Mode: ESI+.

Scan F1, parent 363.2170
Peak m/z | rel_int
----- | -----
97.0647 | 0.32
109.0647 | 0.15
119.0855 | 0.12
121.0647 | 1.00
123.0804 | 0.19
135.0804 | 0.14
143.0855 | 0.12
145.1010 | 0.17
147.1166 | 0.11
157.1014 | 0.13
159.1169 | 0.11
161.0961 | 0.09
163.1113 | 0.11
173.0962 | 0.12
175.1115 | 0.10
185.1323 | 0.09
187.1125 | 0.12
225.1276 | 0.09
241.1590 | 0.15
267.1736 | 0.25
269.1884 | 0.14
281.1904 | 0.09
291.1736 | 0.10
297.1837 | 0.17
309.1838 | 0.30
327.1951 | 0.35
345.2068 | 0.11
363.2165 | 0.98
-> C21H30O5, seen as [M+H]+. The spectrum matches Hydrocortisone, CC12CCC(=O)C=C1CCC1C2C(O)CC2(C)C1CCC2(O)C(=O)CO (MSI level 2). Class: Steroids and steroid derivatives. Observed at 3.8 min.
Fragment ions: 363.2165: C21H31O5+ (precursor); 345.2068: C21H29O4+; 327.1951: C21H27O3+; 291.1736: C21H23O+; 281.1904: C20H25O+; 267.1736: C19H23O+; 241.1590: C17H21O+; 187.1125: C13H15O+; 185.1323: C14H17+; 175.1115: C12H15O+; 173.0962: C12H13O+; 163.1113: C11H15O+; 161.0961: C11H13O+; 159.1169: C12H15+; 157.1014: C12H13+; 147.1166: C11H15+; 145.1010: C11H13+; 143.0855: C11H11+; 135.0804: C9H11O+; 123.0804: C8H11O+; 121.0647: C8H9O+; 119.0855: C9H11+; 109.0647: C7H9O+; 97.0647: C6H9O+

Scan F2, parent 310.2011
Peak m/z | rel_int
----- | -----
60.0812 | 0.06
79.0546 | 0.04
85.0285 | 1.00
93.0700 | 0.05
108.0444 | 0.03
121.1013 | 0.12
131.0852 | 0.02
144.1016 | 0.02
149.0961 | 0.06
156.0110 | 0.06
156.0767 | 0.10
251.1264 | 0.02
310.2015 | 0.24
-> Lipid: CAR 10:3 (C17H27NO4, [M+H]+). Observed at 3.9 min.
Fragment ions: 310.2015: C17H28NO4+ (precursor); 149.0961: C10H13O+; 121.1013: C9H13+; 93.0700: C7H9+; 85.0285: C4H5O2+; 60.0812: C3H10N+

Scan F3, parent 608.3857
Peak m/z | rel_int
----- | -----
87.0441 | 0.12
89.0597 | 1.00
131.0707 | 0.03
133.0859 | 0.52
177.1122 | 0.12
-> Best structure, with high confidence: HO-PEG13-OH, OCCOCCOCCOCCOCCOCCOCCOCCOCCOCCOCCOCCOCCO (C26H54O14, [M+NH4]+). Likely class: Organooxygen compounds. Observed at 3.0 min.
Fragment ions: 177.1122: C8H17O4+; 133.0859: C6H13O3+; 89.0597: C4H9O2+; 87.0441: C4H7O2+
Candidates for C26H54O14 [M+NH4]+, with the chance of each: HO-PEG13-OH, OCCOCCOCCOCCOCCOCCOCCOCCOCCOCCOCCOCCOCCO, p=0.97; not listed, p=0.03

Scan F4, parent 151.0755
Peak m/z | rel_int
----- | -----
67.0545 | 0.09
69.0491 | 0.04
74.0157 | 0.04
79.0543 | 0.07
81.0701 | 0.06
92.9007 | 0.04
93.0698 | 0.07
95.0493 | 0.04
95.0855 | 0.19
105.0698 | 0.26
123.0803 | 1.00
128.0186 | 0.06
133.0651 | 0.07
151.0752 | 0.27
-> Composition C9H11O2+; not identified further. Observed at 3.0 min.
Fragment ions: 151.0752: C9H11O2+ (precursor); 133.0651: C9H9O+; 123.0803: C8H11O+; 105.0698: C8H9+; 95.0855: C7H11+; 95.0493: C6H7O+; 93.0698: C7H9+; 81.0701: C6H9+; 79.0543: C6H7+; 67.0545: C5H7+
Candidates for C9H12O3 [M+H-H2O]+, with the chance of each: 4-(cyclopenten-1-yl)-4-oxobutanoic acid, O=C(O)CCC(=O)C1=CCCC1, p=0.12; 3-(4-oxocyclohex-2-en-1-yl)propanoic acid, O=C(O)CCC1C=CC(=O)CC1, p=0.08; not listed, p=0.80

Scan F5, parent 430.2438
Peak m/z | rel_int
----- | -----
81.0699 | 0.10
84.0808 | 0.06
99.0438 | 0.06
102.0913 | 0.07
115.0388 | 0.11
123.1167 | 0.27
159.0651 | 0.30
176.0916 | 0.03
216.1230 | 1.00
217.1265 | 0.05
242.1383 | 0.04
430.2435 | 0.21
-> Composition C21H36NO8+; not identified further. Likely class: Carboxylic acids and derivatives. Observed at 3.1 min.
Fragment ions: 430.2435: C21H36NO8+ (precursor); 242.1383: C12H20NO4+; 216.1230: C10H18NO4+; 159.0651: C7H11O4+; 123.1167: C9H15+; 115.0388: C5H7O3+; 102.0913: C5H12NO+; 99.0438: C5H7O2+; 84.0808: C5H10N+; 81.0699: C6H9+

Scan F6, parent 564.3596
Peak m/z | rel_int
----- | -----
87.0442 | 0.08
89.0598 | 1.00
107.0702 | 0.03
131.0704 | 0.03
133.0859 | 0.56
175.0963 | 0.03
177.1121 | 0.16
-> Level 3: C24H50O13 | [M+NH4]+ | dodecaethylene glycol or isomer | OCCOCCOCCOCCOCCOCCOCCOCCOCCOCCOCCOCCO. (Organic oxygen compounds / Organooxygen compounds). Observed at 2.9 min.
Fragment ions: 177.1121: C8H17O4+; 175.0963: C8H15O4+; 133.0859: C6H13O3+; 131.0704: C6H11O3+; 89.0598: C4H9O2+; 87.0442: C4H7O2+

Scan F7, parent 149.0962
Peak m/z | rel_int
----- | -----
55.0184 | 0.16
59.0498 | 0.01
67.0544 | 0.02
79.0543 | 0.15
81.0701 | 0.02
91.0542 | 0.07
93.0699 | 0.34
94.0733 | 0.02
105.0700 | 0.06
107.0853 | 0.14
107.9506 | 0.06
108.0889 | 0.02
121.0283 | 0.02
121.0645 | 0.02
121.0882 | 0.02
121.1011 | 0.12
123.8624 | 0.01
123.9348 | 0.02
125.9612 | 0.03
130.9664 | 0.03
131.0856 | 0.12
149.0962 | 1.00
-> Composition C10H13O+; not identified further. Observed at 2.9 min.
Fragment ions: 149.0962: C10H13O+ (precursor); 131.0856: C10H11+; 121.1011: C9H13+; 121.0645: C8H9O+; 107.0853: C8H11+; 105.0700: C8H9+; 93.0699: C7H9+; 91.0542: C7H7+; 81.0701: C6H9+; 79.0543: C6H7+; 67.0544: C5H7+; 55.0184: C3H3O+
Candidates for C10H14O2 [M+H-H2O]+, with the chance of each: 4-cyclohexa-1,5-dien-1-ylbutanoic acid, O=C(O)CCCC1=CCCC=C1, p=0.04; not listed, p=0.96

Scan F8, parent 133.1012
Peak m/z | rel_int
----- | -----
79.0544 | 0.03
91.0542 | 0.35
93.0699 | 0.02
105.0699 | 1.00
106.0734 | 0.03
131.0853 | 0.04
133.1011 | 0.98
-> Composition C10H13+; not identified further. Observed at 3.7 min.
Fragment ions: 133.1011: C10H13+ (precursor); 105.0699: C8H9+; 91.0542: C7H7+

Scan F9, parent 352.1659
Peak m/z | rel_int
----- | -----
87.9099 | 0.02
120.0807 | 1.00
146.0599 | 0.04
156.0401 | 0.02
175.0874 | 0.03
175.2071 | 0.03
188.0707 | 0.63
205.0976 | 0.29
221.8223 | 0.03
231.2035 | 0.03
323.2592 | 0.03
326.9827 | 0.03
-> Putatively H-phe-trp-oh (C20H21N3O3, [M+H]+): C(N)(Cc1ccccc1)C(=O)NC(Cc1c[nH]c2ccccc12)C(=O)O. Belongs to Organic acids and derivatives > Carboxylic acids and derivatives. Observed at 3.1 min.
Fragment ions: 205.0976: C11H13N2O2+; 188.0707: C11H10NO2+; 175.0874: C10H11N2O+; 146.0599: C9H8NO+; 120.0807: C8H10N+ phenylalanine immonium

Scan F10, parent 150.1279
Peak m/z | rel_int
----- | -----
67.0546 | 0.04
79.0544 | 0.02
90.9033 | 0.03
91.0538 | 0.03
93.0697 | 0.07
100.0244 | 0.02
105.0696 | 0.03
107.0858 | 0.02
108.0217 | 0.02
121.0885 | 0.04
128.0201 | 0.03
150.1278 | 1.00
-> Composition C10H16N+; not identified further. Observed at 2.9 min.
Fragment ions: 150.1278: C10H16N+ (precursor); 121.0885: C8H11N+•; 107.0858: C8H11+; 105.0696: C8H9+; 93.0697: C7H9+; 91.0538: C7H7+; 79.0544: C6H7+; 67.0546: C5H7+

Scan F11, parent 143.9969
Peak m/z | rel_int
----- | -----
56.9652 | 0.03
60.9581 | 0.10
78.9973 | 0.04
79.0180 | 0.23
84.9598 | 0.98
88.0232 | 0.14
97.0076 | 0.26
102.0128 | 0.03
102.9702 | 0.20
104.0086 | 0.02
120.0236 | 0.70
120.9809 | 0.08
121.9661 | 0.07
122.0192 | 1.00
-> Not annotated. Observed at 3.8 min.

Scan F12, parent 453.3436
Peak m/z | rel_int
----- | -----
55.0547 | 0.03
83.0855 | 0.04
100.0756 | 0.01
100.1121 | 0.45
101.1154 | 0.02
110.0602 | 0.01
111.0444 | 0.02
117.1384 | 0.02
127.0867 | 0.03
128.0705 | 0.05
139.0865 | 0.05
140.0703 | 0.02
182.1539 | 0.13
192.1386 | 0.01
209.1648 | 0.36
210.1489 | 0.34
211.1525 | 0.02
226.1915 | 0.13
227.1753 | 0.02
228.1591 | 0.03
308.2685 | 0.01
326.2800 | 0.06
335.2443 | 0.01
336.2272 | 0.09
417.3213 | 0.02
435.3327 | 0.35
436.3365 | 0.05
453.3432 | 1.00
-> Composition C24H45N4O4+; not identified further. Likely class: Lactams. Observed at 3.0 min.
Fragment ions: 453.3432: C24H45N4O4+ (precursor); 435.3327: C24H43N4O3+; 417.3213: C24H41N4O2+; 336.2272: C18H30N3O3+; 326.2800: C18H36N3O2+; 228.1591: C12H22NO3+; 227.1753: C12H23N2O2+; 226.1915: C12H24N3O+; 210.1489: C12H20NO2+; 209.1648: C12H21N2O+; 182.1539: C11H20NO+; 140.0703: C7H10NO2+; 139.0865: C7H11N2O+; 128.0705: C6H10NO2+; 127.0867: C6H11N2O+; 111.0444: C6H7O2+; 100.1121: C6H14N+; 83.0855: C6H11+; 55.0547: C4H7+

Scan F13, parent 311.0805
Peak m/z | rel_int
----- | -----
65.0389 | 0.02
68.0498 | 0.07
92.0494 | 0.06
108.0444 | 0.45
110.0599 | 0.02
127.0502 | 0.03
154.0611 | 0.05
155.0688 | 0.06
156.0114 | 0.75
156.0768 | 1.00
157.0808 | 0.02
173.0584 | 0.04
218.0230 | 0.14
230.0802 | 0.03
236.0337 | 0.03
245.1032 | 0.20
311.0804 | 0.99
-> C12H14N4O4S, seen as [M+H]+. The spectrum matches Sulfadimethoxine, c1cc(N)ccc1S(=O)(=O)Nc1cc(OC)nc(OC)n1 (MSI level 2). Alternative with the same formula: Sulfadoxine (COc1ncnc(NS(=O)(=O)c2ccc(N)cc2)c1OC). Compound class: Benzenoids > Benzene and substituted derivatives. Observed at 3.6 min.
Fragment ions: 311.0804: C12H15N4O4S+ (precursor); 245.1032: C12H13N4O2+; 218.0230: C6H8N3O4S+; 156.0768: C6H10N3O2+; 156.0114: C6H6NO2S+; 154.0611: C6H8N3O2+; 127.0502: C5H7N2O2+; 110.0599: C6H8NO+; 108.0444: C6H6NO+; 92.0494: C6H6N+; 65.0389: C5H5+

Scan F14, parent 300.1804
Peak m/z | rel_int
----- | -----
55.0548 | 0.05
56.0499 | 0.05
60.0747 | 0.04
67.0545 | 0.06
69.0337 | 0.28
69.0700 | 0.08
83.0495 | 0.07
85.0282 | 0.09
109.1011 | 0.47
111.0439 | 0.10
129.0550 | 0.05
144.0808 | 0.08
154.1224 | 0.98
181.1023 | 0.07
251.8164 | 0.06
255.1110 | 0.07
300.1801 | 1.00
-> Composition C15H26NO5+; not identified further. Observed at 3.0 min.
Fragment ions: 300.1801: C15H26NO5+ (precursor); 154.1224: C9H16NO+; 144.0808: C10H10N+; 129.0550: C6H9O3+; 111.0439: C6H7O2+; 109.1011: C8H13+; 85.0282: C4H5O2+; 83.0495: C5H7O+; 69.0700: C5H9+; 69.0337: C4H5O+; 67.0545: C5H7+; 56.0499: C3H6N+; 55.0548: C4H7+

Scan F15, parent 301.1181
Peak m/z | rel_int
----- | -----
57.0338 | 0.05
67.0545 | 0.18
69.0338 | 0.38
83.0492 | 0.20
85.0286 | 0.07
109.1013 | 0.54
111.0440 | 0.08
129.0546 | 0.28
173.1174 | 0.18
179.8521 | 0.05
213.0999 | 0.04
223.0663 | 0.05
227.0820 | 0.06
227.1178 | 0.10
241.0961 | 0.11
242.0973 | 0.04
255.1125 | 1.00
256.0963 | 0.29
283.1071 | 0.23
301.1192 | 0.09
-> Ion C16H17N2O4+, likely [M+H]+ of C16H16N2O4; structure open. Observed at 3.3 min.
Fragment ions: 301.1192: C16H17N2O4+ (precursor); 283.1071: C16H15N2O3+; 256.0963: C15H14NO3+; 255.1125: C15H15N2O2+; 227.1178: C14H15N2O+; 227.0820: C13H11N2O2+; 129.0546: C6H9O3+; 111.0440: C6H7O2+; 109.1013: C8H13+; 85.0286: C4H5O2+; 83.0492: C5H7O+; 69.0338: C4H5O+; 67.0545: C5H7+; 57.0338: C3H5O+
Candidates for C16H16N2O4 [M+H]+, with the chance of each: CCc1cc(=O)n(C)c2c1C(=O)C1=C(NC(O)C=C1C)C2=O, p=0.06; COc1ccc2[nH]c3c(c2c1)CCN1C(=O)CCC31C(=O)O, p=0.05; not listed, p=0.89

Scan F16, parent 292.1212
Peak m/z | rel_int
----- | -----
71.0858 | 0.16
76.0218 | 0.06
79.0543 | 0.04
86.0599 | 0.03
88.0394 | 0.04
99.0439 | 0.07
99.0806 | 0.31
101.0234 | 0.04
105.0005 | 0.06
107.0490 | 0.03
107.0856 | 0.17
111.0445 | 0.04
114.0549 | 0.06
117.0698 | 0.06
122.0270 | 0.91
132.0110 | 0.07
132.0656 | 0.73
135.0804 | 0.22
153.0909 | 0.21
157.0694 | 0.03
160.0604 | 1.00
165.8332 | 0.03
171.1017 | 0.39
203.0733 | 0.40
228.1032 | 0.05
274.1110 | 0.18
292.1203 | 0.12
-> Ion C12H22NO5S+, likely [M+H]+ of C12H21NO5S; structure open. Likely class: Carboxylic acids and derivatives. Observed at 2.9 min.
Fragment ions: 292.1203: C12H22NO5S+ (precursor); 274.1110: C12H20NO4S+; 203.0733: C9H15O3S+; 171.1017: C9H15O3+; 160.0604: C6H10NO4+; 153.0909: C9H13O2+; 135.0804: C9H11O+; 132.0656: C5H10NO3+; 132.0110: C4H6NO2S+; 122.0270: C3H8NO2S+; 117.0698: C9H9+; 114.0549: C5H8NO2+; 107.0856: C8H11+; 105.0005: C3H5O2S+; 99.0806: C6H11O+; 99.0439: C5H7O2+; 79.0543: C6H7+; 76.0218: C2H6NS+; 71.0858: C5H11+

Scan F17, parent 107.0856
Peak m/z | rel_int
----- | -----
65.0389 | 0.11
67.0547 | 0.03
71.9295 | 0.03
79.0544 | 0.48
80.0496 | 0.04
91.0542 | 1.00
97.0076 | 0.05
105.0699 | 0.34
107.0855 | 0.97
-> Composition C8H11+; not identified further. Observed at 2.9 min.
Fragment ions: 107.0855: C8H11+ (precursor); 91.0542: C7H7+; 79.0544: C6H7+; 65.0389: C5H5+

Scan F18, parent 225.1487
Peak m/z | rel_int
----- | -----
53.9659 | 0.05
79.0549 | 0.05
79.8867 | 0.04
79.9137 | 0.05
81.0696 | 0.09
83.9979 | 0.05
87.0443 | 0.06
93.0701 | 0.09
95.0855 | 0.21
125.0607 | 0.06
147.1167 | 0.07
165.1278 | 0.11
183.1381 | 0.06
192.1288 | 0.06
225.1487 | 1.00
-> Composition C13H21O3+; not identified further. Observed at 3.8 min.
Fragment ions: 225.1487: C13H21O3+ (precursor); 183.1381: C11H19O2+; 165.1278: C11H17O+; 147.1167: C11H15+; 95.0855: C7H11+; 93.0701: C7H9+; 87.0443: C4H7O2+; 81.0696: C6H9+; 79.0549: C6H7+
Candidates for C13H20O3 [M+H]+, with the chance of each: CC(=O)OCC1OC12C1CCC(C1)C2(C)C, p=0.08; CC(=O)OCC1CCC2CC(=O)CCC12C, p=0.07; not listed, p=0.85

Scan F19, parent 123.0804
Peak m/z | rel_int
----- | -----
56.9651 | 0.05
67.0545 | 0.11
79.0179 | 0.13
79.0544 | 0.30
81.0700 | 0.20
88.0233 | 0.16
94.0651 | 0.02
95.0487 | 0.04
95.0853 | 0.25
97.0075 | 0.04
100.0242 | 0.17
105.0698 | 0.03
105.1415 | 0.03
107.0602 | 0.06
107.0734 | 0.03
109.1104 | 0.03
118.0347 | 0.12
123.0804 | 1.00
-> Ion C8H11O+, likely [M+H]+ of C8H10O; structure open. Observed at 3.0 min.
Fragment ions: 123.0804: C8H11O+ (precursor); 105.0698: C8H9+; 95.0853: C7H11+; 95.0487: C6H7O+; 81.0700: C6H9+; 79.0544: C6H7+; 79.0179: C5H3O+; 67.0545: C5H7+
Candidates for C8H10O [M+H]+, with the chance of each: 4-Ethylphenol, CCc1ccc(O)cc1, p=0.06; 1-Phenylethanol, CC(O)c1ccccc1, p=0.05; 2-Methylbenzyl alcohol, Cc1ccccc1CO, p=0.04; 2,6-Xylenol, Cc1cccc(C)c1O, p=0.03; not listed, p=0.82

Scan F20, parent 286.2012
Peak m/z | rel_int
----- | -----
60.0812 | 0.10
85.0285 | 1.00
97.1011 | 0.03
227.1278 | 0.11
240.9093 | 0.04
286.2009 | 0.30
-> [M+H]+ of CAR 8:1, C15H27NO4 (rule-based lipid annotation). Observed at 3.4 min.
Fragment ions: 286.2009: C15H28NO4+ (precursor); 227.1278: C12H19O4+; 85.0285: C4H5O2+; 60.0812: C3H10N+

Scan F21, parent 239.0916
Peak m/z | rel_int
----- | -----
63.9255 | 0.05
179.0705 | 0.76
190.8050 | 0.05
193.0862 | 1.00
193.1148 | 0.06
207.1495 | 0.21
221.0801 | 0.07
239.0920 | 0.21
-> Ion C12H15O5+, likely [M+H]+ of C12H14O5; structure open. Observed at 3.1 min.
Fragment ions: 239.0920: C12H15O5+ (precursor); 221.0801: C12H13O4+; 193.0862: C11H13O3+; 179.0705: C10H11O3+
Candidates for C12H14O5 [M+H]+, with the chance of each: 3-carboxy-4-methyl-5-propylene-2-furanpropanoic acid, CC=Cc1oc(CCC(=O)O)c(C(=O)O)c1C, p=0.19; 3,4-dimethyl-5-carboxyethyl-2-furanacrylic acid, Cc1c(C=CC(=O)O)oc(CCC(=O)O)c1C, p=0.14; CC1=CC(=O)C(CC(=O)O)(CC(=O)O)C(C)=C1, p=0.04; CC1=CC=C(C)C(CC(=O)O)(CC(=O)O)C1=O, p=0.03; not listed, p=0.60

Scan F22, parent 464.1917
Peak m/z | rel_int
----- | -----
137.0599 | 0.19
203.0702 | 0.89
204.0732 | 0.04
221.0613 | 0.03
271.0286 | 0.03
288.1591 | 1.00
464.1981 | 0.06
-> Ion C23H30NO9+, likely [M+H]+ of C23H29NO9; structure open. Likely class: Organooxygen compounds. Observed at 3.7 min.
Fragment ions: 288.1591: C17H22NO3+; 203.0702: C12H11O3+; 137.0599: C8H9O2+
Candidates for C23H29NO9 [M+H]+, with the chance of each: COc1cc(C=CC=CC(=O)N2CCCCC2)ccc1OC1OC(C(=O)O)C(O)C(O)C1O (in silico), p=0.21; COc1ccc(C=CC=CC(=O)N2CCCCC2)cc1OC1OC(C(=O)O)C(O)C(O)C1O (in silico), p=0.03; not listed, p=0.76

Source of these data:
Organism: Homo sapiens
MS platform: Q Exactive
Preparation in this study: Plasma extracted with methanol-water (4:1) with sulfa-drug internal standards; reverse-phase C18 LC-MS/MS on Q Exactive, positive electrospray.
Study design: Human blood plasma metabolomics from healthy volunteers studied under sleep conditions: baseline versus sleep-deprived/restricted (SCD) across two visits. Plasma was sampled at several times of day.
Material: blood plasma
Clinical group: healthy baseline
Time: Visit2
Extract: methanol-water (4:1)
Method: C18 positive mode Q Exactive
Sampling clock time: 8:05
Project: ONR Primary - Human-Plasma
